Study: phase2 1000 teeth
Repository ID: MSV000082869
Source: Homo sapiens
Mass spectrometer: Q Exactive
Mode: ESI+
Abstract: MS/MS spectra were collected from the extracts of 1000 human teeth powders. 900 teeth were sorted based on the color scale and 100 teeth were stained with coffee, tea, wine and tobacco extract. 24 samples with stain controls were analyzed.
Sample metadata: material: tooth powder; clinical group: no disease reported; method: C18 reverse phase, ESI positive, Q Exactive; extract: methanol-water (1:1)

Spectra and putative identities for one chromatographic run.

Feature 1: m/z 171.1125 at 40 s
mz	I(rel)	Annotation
84.0443	27.22	C4H6NO+ (C4H9NO lost)
84.0807	40.36	C5H10N+ (C3H5NO2 lost)
86.0963	50.58	C5H12N+ (C3H3NO2 lost)
89.0708	48.41	C3H9N2O+ (C5H6O lost)
98.0600	21.80	C5H8NO+ (C3H7NO lost)
100.1118	23.85	C6H14N+ (C2HNO2 lost)
112.0755	42.14	C6H10NO+ (C2H5NO lost)
115.0865	16.70	C5H11N2O+ (C3H4O lost)
125.0706	12.52	C6H9N2O+ (C2H6O lost)
126.0549	13.42	C6H8NO2+ (C2H7N lost)
126.0912	38.38	C7H12NO+ (CH3NO lost)
129.1020	100.00	C6H13N2O+ (C2H2O lost)
140.0703	13.28	C7H10NO2+ (CH5N lost)
143.1177	34.03	C7H15N2O+ (CO lost)
153.1016	20.71	C8H13N2O+ (H2O lost)
154.0861	51.33	C8H12NO2+ (NH3 lost)
154.1223	31.64
171.1124	60.65	C8H15N2O2+ precursor
Annotation: Ion formula C8H15N2O2+; adduct and structure open.

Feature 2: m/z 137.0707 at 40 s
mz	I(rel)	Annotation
80.0495	1.05	C5H6N+ (C2H3NO lost)
81.0447	0.80	C4H5N2+ (C3H4O lost)
81.0698	1.03	C6H9+ (CN2O lost)
82.0651	1.74	C5H8N+ (C2HNO lost)
92.0493	1.32	C6H6N+ (CH3NO lost)
94.0286	0.52
94.0650	4.86	C6H8N+ (HNCO lost)
95.0603	1.35	C5H7N2+ (C2H2O lost)
96.0441	0.93	C5H6NO+ (C2H3N lost)
109.0758	19.79	C6H9N2+ (CO lost)
110.0598	2.31	C6H8NO+ (HCN lost)
119.0605	0.93	C7H7N2+ (H2O lost)
120.0442	1.11	C7H6NO+ (NH3 lost)
120.0805	1.75
137.0707	100.00	C7H9N2O+ precursor
Annotation: Ion formula C7H9N2O+; adduct and structure open.

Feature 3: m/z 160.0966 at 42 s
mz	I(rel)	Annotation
86.0599	100.00	C4H8NO+ (piece *CCNC(C)=O)
90.9475	2.62
100.0754	3.22	C5H10NO+ (piece *CCCNC(C)=O)
101.0595	20.24	C5H9O2+ (piece *CCCCC(=O)O)
113.9634	9.62
114.0911	3.60
118.0860	3.50	C5H12NO2+ (C2H2O lost)
128.0703	2.15	C6H10NO2+ (CH4O lost)
131.9740	4.56
142.0860	2.40
Annotation: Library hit: C2:0 N-Acyl 5-aminovaleric acid; C7H13NO3; [M+H]+; CC(=O)NCCCCC(=O)O. Belongs to Fatty Acyls.

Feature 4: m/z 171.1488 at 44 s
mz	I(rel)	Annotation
84.0444	4.89	C4H6NO+ (C5H13N lost)
84.0808	16.60	C5H10N+ (C4H9NO lost)
86.0964	16.04	C5H12N+ (C4H7NO lost)
89.0708	16.27	C3H9N2O+ (C6H10 lost)
98.0598	5.09	C5H8NO+ (C4H11N lost)
100.0756	4.80	C5H10NO+ (C4H9N lost)
100.1119	7.48	C6H14N+ (C3H5NO lost)
102.0911	9.17	C5H12NO+ (C4H7N lost)
112.0755	9.71	C6H10NO+ (C3H9N lost)
125.0706	5.48
126.0548	4.75
126.0911	19.85	C7H12NO+ (C2H7N lost)
129.1019	9.36	C6H13N2O+ (C3H6 lost)
143.1177	12.93	C7H15N2O+ (C2H4 lost)
153.1019	6.08
154.0859	11.81
154.1224	24.00	C9H16NO+ (NH3 lost)
171.1489	100.00	C9H19N2O+ precursor
Annotation: C9H19N2O+; most likely C9H18N2O as [M+H]+. No structure assigned. Class: Carboximidic acids and derivatives.
Possible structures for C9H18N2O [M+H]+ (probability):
9% N-(4-aminobutyl)-3-methylbut-2-enamide, CC(C)=CC(=O)NCCCCN
7% N-(5-aminopentyl)but-2-enamide, CC=CC(=O)NCCCCCN (in silico)
4% N-(5-aminopentyl)cyclopropanecarboxamide, NCCCCCNC(=O)C1CC1
3% N-(4-aminobutyl)cyclobutanecarboxamide, NCCCCNC(=O)C1CCC1
77% other

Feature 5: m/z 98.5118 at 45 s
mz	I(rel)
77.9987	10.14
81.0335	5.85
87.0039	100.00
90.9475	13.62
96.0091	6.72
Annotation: Unknown.
